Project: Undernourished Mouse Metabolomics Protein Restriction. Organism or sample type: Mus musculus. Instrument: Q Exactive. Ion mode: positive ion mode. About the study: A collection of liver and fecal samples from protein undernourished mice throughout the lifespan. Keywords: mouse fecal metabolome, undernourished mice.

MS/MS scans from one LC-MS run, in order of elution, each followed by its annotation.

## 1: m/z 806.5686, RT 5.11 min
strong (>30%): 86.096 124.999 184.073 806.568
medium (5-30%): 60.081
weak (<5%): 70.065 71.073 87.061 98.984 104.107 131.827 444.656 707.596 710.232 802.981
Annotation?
PC 38:6, C46H80NO8P, [M+H]+; phosphatidylcholine by its class-specific fragments.
Assigned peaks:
- 60.081 = C3H10N+
- 86.096 = C5H12N+
- 124.999 = C2H6O4P+
- 184.073 = C5H15NO4P+
- 806.568 = C46H81NO8P+ (precursor)

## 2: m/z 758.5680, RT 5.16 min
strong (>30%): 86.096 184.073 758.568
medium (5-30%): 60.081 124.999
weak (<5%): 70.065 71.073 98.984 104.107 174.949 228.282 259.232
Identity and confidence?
phosphatidylcholine; PC 34:2; C42H80NO8P; [M+H]+.
Assigned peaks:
- 60.081 = C3H10N+
- 86.096 = C5H12N+
- 124.999 = C2H6O4P+
- 184.073 = C5H15NO4P+
- 758.568 = C42H81NO8P+ (precursor)

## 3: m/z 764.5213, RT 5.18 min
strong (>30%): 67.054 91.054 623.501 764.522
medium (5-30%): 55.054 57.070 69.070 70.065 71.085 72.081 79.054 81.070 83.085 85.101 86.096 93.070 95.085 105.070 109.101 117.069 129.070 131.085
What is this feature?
phosphatidylethanolamine; PE 38:6; C43H74NO8P; [M+H]+.
Assigned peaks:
- 55.054 = C4H7+
- 57.070 = C4H9+
- 67.054 = C5H7+
- 69.070 = C5H9+
- 70.065 = C4H8N+
- 71.085 = C5H11+
- 72.081 = C4H10N+
- 79.054 = C6H7+
- 81.070 = C6H9+
- 83.085 = C6H11+
- 85.101 = C6H13+
- 91.054 = C7H7+
- 93.070 = C7H9+
- 95.085 = C7H11+
- 105.070 = C8H9+
- 109.101 = C8H13+
- 117.069 = C9H9+
- 129.070 = C10H9+
- 131.085 = C10H11+
- 623.501 = C41H67O4+
- 764.522 = C43H75NO8P+ (precursor)
